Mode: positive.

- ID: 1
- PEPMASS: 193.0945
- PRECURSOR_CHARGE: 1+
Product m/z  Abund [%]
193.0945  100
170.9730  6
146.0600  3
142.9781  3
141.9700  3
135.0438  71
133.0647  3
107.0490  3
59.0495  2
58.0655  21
No confident match or formula. Retention time: 1.0 min.

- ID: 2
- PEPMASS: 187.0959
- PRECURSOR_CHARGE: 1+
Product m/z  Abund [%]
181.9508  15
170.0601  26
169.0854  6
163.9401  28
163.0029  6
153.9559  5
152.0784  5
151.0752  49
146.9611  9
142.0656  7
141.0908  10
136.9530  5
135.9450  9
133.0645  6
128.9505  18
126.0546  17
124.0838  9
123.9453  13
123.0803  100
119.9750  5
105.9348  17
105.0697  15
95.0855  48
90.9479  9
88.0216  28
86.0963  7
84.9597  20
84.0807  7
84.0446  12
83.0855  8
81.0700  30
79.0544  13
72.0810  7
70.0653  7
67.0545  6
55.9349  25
Composition C9H15O4+; not identified further. Another ion of the same compound would help confirm this. (p = 0.98). Retention time: 1.8 min.
Peaks:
- 67.0545 = C5H7+ (C4H8O4 lost)
- 79.0544 = C6H7+ (C3H8O4 lost)
- 81.0700 = C6H9+ (C3H6O4 lost)
- 83.0855 = C6H11+ (C3H4O4 lost)
- 95.0855 = C7H11+ (C2H4O4 lost)
- 105.0697 = C8H9+ (CH6O4 lost)
- 123.0803 = C8H11O+ (CH2O2 + H2O lost)
- 133.0645 = C9H9O+ (3 H2O lost)
- 141.0908 = C8H13O2+ (CH2O2 lost)
- 151.0752 = C9H11O2+ (2 H2O lost)
- 169.0854 = C9H13O3+ (H2O lost)

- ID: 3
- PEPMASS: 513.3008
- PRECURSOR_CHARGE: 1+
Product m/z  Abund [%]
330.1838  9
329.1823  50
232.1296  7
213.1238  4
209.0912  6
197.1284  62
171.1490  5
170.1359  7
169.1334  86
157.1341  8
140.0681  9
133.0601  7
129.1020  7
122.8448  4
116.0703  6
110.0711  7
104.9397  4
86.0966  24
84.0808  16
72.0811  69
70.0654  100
C23H41N6O7+; most likely C23H40N6O7 as [M+H]+. No structure assigned. (p = 0.96). Retention time: 1.7 min.
Peaks:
- 70.0654 = C4H8N+
- 72.0811 = C4H10N+
- 84.0808 = C5H10N+
- 86.0966 = C5H12N+
- 110.0711 = C5H8N3+
- 116.0703 = C5H10NO2+
- 129.1020 = C6H13N2O+
- 133.0601 = C4H9N2O3+
- 157.1341 = C8H17N2O+
- 169.1334 = C9H17N2O+
- 171.1490 = C9H19N2O+
- 197.1284 = C10H17N2O2+
- 209.0912 = C10H13N2O3+
- 213.1238 = C10H17N2O3+
- 232.1296 = C9H18N3O4+
- 329.1823 = C14H25N4O5+ (C9H16N2O2 lost)
Structure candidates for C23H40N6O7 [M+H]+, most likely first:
- 0.08 CCC(C)C(NC(=O)C(C)N)C(=O)N1CCCC1C(=O)NC(C(=O)NC(CC(N)=O)C(=O)O)C(C)C (in silico)
- 0.04 CC(C)CC(NC(=O)C(C)N)C(=O)N1CCCC1C(=O)NC(C(=O)NC(CC(N)=O)C(=O)O)C(C)C (in silico)
- 0.88 not listed

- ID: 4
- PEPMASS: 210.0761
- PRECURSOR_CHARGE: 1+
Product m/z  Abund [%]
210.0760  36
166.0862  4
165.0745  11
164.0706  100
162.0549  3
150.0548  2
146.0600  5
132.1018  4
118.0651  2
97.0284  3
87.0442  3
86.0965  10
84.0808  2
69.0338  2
C10H12NO4+; most likely C10H11NO4 as [M+H]+. No structure assigned. (p = 0.98). Retention time: 0.4 min.
Peaks:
- 146.0600 = C9H8NO+ (CH2O2 + H2O lost)
- 164.0706 = C9H10NO2+ (CH2O2 lost)
- 210.0760 = C10H12NO4+ (precursor)

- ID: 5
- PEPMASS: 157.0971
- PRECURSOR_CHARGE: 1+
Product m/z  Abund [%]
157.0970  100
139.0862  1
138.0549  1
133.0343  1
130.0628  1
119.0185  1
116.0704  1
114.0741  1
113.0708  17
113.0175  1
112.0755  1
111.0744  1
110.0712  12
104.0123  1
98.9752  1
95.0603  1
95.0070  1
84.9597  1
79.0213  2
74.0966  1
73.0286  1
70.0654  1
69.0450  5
C7H13N2O2+; most likely C7H12N2O2 as [M+H]+. No structure assigned. (p = 0.91). Retention time: 0.3 min.
Peaks:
- 69.0450 = C3H5N2+ (C4H8O2 lost)
- 74.0966 = C4H12N+ (C3HNO2 lost)
- 95.0603 = C5H7N2+ (C2H6O2 lost)
- 113.0708 = C5H9N2O+ (C2H4O lost)
- 157.0970 = C7H13N2O2+ (precursor)

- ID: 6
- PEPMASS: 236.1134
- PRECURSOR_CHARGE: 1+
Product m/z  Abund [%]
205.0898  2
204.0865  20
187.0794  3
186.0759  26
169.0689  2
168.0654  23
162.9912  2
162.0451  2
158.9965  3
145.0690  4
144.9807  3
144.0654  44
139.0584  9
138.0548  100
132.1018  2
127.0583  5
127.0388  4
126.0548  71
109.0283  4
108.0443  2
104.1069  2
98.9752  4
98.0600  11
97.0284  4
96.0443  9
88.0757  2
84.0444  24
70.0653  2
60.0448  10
Composition C9H18NO6+; not identified further. (p = 1.00). Retention time: 0.3 min.
Peaks:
- 60.0448 = C2H6NO+ (C7H12O5 lost)
- 84.0444 = C4H6NO+ (C5H12O5 lost)
- 96.0443 = C5H6NO+ (C4H12O5 lost)
- 97.0284 = C5H5O2+ (C4H13NO4 lost)
- 98.0600 = C5H8NO+ (C4H10O5 lost)
- 109.0283 = C6H5O2+ (C3H13NO4 lost)
- 126.0548 = C6H8NO2+ (C3H10O4 lost)
- 138.0548 = C7H8NO2+ (C2H10O4 lost)
- 144.0654 = C6H10NO3+ (C3H8O3 lost)
- 168.0654 = C8H10NO3+ (CH8O3 lost)
- 186.0759 = C8H12NO4+ (CH6O2 lost)
- 204.0865 = C8H14NO5+ (CH4O lost)

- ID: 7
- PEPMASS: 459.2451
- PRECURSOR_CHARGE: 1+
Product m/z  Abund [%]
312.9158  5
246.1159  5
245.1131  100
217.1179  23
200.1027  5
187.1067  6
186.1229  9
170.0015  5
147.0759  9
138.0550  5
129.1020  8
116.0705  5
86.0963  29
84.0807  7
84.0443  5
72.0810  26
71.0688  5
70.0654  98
C20H35N4O8+; most likely C20H34N4O8 as [M+H]+. No structure assigned. (p = 0.91). Retention time: 0.7 min.
Peaks:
- 70.0654 = C4H8N+
- 72.0810 = C4H10N+
- 84.0443 = C4H6NO+
- 84.0807 = C5H10N+
- 86.0963 = C5H12N+
- 116.0705 = C5H10NO2+
- 129.1020 = C6H13N2O+
- 138.0550 = C7H8NO2+
- 147.0759 = C5H11N2O3+
- 186.1229 = C8H16N3O2+
- 187.1067 = C8H15N2O3+
- 200.1027 = C8H14N3O3+
- 217.1179 = C9H17N2O4+
- 245.1131 = C10H17N2O5+

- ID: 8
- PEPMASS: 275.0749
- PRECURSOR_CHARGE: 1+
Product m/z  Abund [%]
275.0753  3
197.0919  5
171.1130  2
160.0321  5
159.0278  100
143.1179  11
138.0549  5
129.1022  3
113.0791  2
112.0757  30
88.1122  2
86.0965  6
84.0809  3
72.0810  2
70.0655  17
C10H12N4NaO4+; most likely C10H12N4O4 as [M+Na]+. No structure assigned. (p = 0.93). Retention time: 0.5 min.
Peaks:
- 70.0655 = C4H8N+
- 112.0757 = C6H10NO+ (C4H2N3NaO3 lost)
- 138.0549 = C7H8NO2+ (C3H4N3NaO2 lost)
- 159.0278 = C5H4N4NaO+ (C5H8O3 lost)
- 275.0753 = C10H12N4NaO4+ (precursor)
Structure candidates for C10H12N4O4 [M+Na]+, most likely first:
- 0.28 Deoxyinosine, O=c1[nH]cnc2c1ncn2C1CC(O)C(CO)O1
- 0.72 not listed

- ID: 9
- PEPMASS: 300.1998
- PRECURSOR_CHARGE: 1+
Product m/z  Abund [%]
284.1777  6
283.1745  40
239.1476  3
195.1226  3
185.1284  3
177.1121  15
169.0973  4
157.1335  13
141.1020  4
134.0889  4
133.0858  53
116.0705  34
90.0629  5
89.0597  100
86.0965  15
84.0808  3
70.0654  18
Composition C12H30NO7+; not identified further. (p = 1.00). Retention time: 1.6 min.
Peaks:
- 89.0597 = C4H9O2+
- 133.0858 = C6H13O3+ (C6H17NO4 lost)
- 283.1745 = C12H27O7+ (NH3 lost)

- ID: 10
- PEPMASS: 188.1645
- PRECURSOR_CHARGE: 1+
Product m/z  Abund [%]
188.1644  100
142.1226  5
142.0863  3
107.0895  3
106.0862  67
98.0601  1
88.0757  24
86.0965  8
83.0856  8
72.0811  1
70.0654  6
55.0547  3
C10H22NO2+; most likely C10H21NO2 as [M+H]+. No structure assigned. Class: Organonitrogen compounds. (p = 0.97). Retention time: 0.5 min.
Peaks:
- 55.0547 = C4H7+ (C6H15NO2 lost)
- 70.0654 = C4H8N+ (C6H14O2 lost)
- 83.0856 = C6H11+ (C4H11NO2 lost)
- 86.0965 = C5H12N+ (C5H10O2 lost)
- 88.0757 = C4H10NO+ (C6H12O lost)
- 106.0862 = C4H12NO2+ (C6H10 lost)
- 142.1226 = C8H16NO+ (C2H6O lost)
- 188.1644 = C10H22NO2+ (precursor)
Structure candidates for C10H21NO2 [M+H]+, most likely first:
- 0.39 Cyclohexyldiethanolamine, OCCN(CCO)C1CCCCC1
- 0.61 not listed

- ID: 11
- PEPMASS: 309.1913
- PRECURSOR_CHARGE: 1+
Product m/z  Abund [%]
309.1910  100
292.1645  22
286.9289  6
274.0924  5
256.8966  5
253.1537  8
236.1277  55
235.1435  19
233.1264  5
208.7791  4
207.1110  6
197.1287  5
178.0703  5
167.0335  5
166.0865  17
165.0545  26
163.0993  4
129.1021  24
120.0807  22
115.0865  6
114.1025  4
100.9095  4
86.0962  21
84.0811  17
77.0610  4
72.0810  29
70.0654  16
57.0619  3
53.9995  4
Best ion formula, uncertain: C15H25N4O3+. (p = 0.67). Retention time: 0.9 min.
Peaks:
- 70.0654 = C4H8N+
- 72.0810 = C4H10N+
- 84.0811 = C5H10N+
- 86.0962 = C5H12N+
- 114.1025 = C5H12N3+ (C10H13NO3 lost)
- 115.0865 = C5H11N2O+ (C10H14N2O2 lost)
- 120.0807 = C8H10N+ (C7H15N3O3 lost)
- 129.1021 = C6H13N2O+ (C9H12N2O2 lost)
- 165.0545 = C9H9O3+ (C6H16N4 lost)
- 166.0865 = C9H12NO2+ (C6H13N3O lost)
- 197.1287 = C10H17N2O2+ (C5H8N2O lost)
- 235.1435 = C13H19N2O2+ (C2H6N2O lost)
- 236.1277 = C13H18NO3+ (C2H7N3 lost)
- 253.1537 = C13H21N2O3+ (C2H4N2 lost)
- 292.1645 = C15H22N3O3+ (NH3 lost)
- 309.1910 = C15H25N4O3+ (precursor)

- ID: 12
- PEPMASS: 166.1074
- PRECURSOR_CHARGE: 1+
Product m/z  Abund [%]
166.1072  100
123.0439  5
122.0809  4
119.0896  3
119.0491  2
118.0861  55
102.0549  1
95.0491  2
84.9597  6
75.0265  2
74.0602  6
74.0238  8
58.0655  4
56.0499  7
Composition C6H16NO4+; not identified further. (p = 1.00). Retention time: 0.3 min.
Peaks:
- 56.0499 = C3H6N+ (C3H10O4 lost)
- 58.0655 = C3H8N+ (C3H8O4 lost)
- 74.0238 = C2H4NO2+ (C4H12O2 lost)
- 74.0602 = C3H8NO+ (C3H8O3 lost)
- 118.0861 = C5H12NO2+ (CH4O2 lost)
- 122.0809 = C4H12NO3+ (C2H4O lost)
- 166.1072 = C6H16NO4+ (precursor)
Structure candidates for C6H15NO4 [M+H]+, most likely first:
- 0.48 2-hydroxy-N,N-bis(2-hydroxyethyl)ethanamine oxide, [O-][N+](CCO)(CCO)CCO
- 0.52 not listed

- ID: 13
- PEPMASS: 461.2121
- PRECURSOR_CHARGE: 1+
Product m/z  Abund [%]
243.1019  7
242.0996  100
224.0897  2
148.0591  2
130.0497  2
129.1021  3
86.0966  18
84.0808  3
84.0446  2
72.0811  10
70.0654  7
Composition C18H34N2NaO10+; not identified further. (p = 0.92). Retention time: 0.6 min.
Peaks:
- 70.0654 = C4H8N+
- 72.0811 = C4H10N+
- 86.0966 = C5H12N+
- 242.0996 = C9H17NNaO5+

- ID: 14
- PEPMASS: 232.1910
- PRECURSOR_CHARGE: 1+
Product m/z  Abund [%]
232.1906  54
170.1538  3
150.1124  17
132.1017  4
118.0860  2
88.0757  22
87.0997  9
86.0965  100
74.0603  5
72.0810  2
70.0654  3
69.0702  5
Best ion formula, uncertain: C12H26NO3+. (p = 0.86). Retention time: 0.8 min.
Peaks:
- 69.0702 = C5H9+ (C7H17NO3 lost)
- 74.0603 = C3H8NO+ (C9H18O2 lost)
- 86.0965 = C5H12N+ (C7H14O3 lost)
- 88.0757 = C4H10NO+ (C8H16O2 lost)
- 150.1124 = C6H16NO3+ (C6H10 lost)
- 232.1906 = C12H26NO3+ (precursor)

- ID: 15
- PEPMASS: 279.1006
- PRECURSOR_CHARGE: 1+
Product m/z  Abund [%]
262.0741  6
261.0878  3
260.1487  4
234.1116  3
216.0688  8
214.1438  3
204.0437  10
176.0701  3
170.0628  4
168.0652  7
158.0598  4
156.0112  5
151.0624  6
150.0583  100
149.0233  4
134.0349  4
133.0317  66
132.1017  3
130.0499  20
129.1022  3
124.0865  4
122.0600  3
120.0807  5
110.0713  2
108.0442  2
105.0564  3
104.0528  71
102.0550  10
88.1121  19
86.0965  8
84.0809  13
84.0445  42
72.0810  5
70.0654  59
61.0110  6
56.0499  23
C10H18N2O5S, [M+H]+: gamma-Glutamylmethionine or an isomer (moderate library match). CSCCC(N=C(O)CCC(N)C(=O)O)C(=O)O. Retention time: 0.5 min.
Peaks:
- 56.0499 = C3H6N+
- 61.0110 = C2H5S+
- 84.0445 = C4H6NO+ (C6H13NO4S lost)
- 102.0550 = C4H8NO2+ (C6H11NO3S lost)
- 104.0528 = C4H10NS+ (C6H9NO5 lost)
- 122.0600 = C7H8NO+ (C3H11NO4S lost)
- 130.0499 = C5H8NO3+ (C5H11NO2S lost)
- 133.0317 = C5H9O2S+ (C5H10N2O3 lost)
- 150.0583 = C5H12NO2S+ (C5H7NO3 lost)
- 168.0652 = C8H10NO3+ (C2H9NO2S lost)
- 170.0628 = C8H12NOS+ (C2H7NO4 lost)
- 216.0688 = C9H14NO3S+ (CH5NO2 lost)
- 262.0741 = C10H16NO5S+ (NH3 lost)

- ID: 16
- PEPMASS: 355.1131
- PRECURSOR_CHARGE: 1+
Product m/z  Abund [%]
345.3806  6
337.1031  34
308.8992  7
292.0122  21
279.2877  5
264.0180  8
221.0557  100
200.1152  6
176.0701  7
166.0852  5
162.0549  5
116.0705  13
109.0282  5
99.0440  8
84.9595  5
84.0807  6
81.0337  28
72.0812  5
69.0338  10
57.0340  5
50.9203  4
C15H19N2O8+; most likely C15H18N2O8 as [M+H]+. No structure assigned. (p = 0.90). Retention time: 1.2 min.
Peaks:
- 57.0340 = C3H5O+
- 69.0338 = C4H5O+
- 72.0812 = C4H10N+
- 81.0337 = C5H5O+
- 84.0807 = C5H10N+
- 99.0440 = C5H7O2+
- 109.0282 = C6H5O2+
- 116.0705 = C5H10NO2+
- 162.0549 = C9H8NO2+ (C6H11NO6 lost)
- 166.0852 = C9H12NO2+ (C6H7NO6 lost)
- 176.0701 = C10H10NO2+ (C5H9NO6 lost)
- 221.0557 = C10H9N2O4+ (C5H10O4 lost)
- 337.1031 = C15H17N2O7+ (H2O lost)

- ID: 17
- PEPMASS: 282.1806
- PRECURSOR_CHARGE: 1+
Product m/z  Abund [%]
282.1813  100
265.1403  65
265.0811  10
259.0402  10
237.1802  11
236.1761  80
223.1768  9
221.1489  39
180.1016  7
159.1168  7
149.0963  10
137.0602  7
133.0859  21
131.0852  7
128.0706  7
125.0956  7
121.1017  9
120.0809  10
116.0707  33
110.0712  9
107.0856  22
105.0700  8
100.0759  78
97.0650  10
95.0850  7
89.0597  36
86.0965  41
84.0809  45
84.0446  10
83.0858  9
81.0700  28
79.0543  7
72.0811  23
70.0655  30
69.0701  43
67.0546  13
C14H24N3O3+; most likely C14H23N3O3 as [M+H]+. No structure assigned. (p = 0.71). Retention time: 1.7 min.
Peaks:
- 67.0546 = C5H7+
- 69.0701 = C5H9+
- 70.0655 = C4H8N+
- 72.0811 = C4H10N+
- 79.0543 = C6H7+
- 81.0700 = C6H9+
- 83.0858 = C6H11+ (C8H13N3O3 lost)
- 84.0446 = C4H6NO+ (C10H18N2O2 lost)
- 84.0809 = C5H10N+ (C9H14N2O3 lost)
- 86.0965 = C5H12N+ (C9H12N2O3 lost)
- 95.0850 = C7H11+ (C7H13N3O3 lost)
- 97.0650 = C6H9O+ (C8H15N3O2 lost)
- 100.0759 = C5H10NO+ (C9H14N2O2 lost)
- 105.0700 = C8H9+ (C6H15N3O3 lost)
- 107.0856 = C8H11+ (C6H13N3O3 lost)
- 110.0712 = C5H8N3+ (C9H16O3 lost)
- 116.0707 = C5H10NO2+ (C9H14N2O lost)
- 120.0809 = C8H10N+ (C6H14N2O3 lost)
- 121.1017 = C9H13+ (C5H11N3O3 lost)
- 125.0956 = C8H13O+ (C6H11N3O2 lost)
- 128.0706 = C6H10NO2+ (C8H14N2O lost)
- 131.0852 = C10H11+ (C4H13N3O3 lost)
- 137.0602 = C8H9O2+ (C6H15N3O lost)
- 149.0963 = C10H13O+ (C4H11N3O2 lost)
- 159.1168 = C12H15+ (C2H9N3O3 lost)
- 180.1016 = C10H14NO2+ (C4H10N2O lost)
- 236.1761 = C13H22N3O+ (CH2O2 lost)
- 282.1813 = C14H24N3O3+ (precursor)
Structure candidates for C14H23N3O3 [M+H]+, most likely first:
- 0.14 His-C8:0, CCCCCCCC(=O)NC(Cc1ncc[nH]1)C(=O)O
- 0.86 not listed

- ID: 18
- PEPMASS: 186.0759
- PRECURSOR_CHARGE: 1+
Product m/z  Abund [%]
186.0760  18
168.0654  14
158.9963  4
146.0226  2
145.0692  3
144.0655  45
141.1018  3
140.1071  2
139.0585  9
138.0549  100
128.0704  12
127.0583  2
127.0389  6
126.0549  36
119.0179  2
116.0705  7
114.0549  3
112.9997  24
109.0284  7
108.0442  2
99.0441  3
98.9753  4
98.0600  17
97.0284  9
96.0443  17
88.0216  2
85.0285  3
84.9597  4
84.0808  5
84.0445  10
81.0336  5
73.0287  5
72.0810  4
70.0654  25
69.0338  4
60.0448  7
Composition C8H12NO4+; not identified further. Possibly formed in the source. (p = 1.00). Retention time: 0.3 min.
Peaks:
- 60.0448 = C2H6NO+ (C6H6O3 lost)
- 70.0654 = C4H8N+ (C4H4O4 lost)
- 72.0810 = C4H10N+ (C4H2O4 lost)
- 73.0287 = C3H5O2+ (C5H7NO2 lost)
- 81.0336 = C5H5O+ (C3H7NO3 lost)
- 84.0445 = C4H6NO+ (C4H6O3 lost)
- 84.0808 = C5H10N+ (C3H2O4 lost)
- 96.0443 = C5H6NO+ (C3H6O3 lost)
- 97.0284 = C5H5O2+ (C3H7NO2 lost)
- 98.0600 = C5H8NO+ (C3H4O3 lost)
- 109.0284 = C6H5O2+ (C2H7NO2 lost)
- 116.0705 = C5H10NO2+ (C3H2O2 lost)
- 126.0549 = C6H8NO2+ (C2H4O2 lost)
- 127.0389 = C6H7O3+ (C2H5NO lost)
- 128.0704 = C6H10NO2+ (C2H2O2 lost)
- 138.0549 = C7H8NO2+ (CH4O2 lost)
- 144.0655 = C6H10NO3+ (C2H2O lost)
- 168.0654 = C8H10NO3+ (H2O lost)
- 186.0760 = C8H12NO4+ (precursor)

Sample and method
Source: Mus musculus
Mass spectrometer: Q Exactive
Study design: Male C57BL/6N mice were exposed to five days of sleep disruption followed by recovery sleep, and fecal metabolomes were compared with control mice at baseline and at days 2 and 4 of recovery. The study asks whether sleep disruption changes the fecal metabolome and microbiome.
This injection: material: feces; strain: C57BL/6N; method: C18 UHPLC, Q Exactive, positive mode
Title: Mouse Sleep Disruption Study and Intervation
Keywords: Sleep Disruption
MassIVE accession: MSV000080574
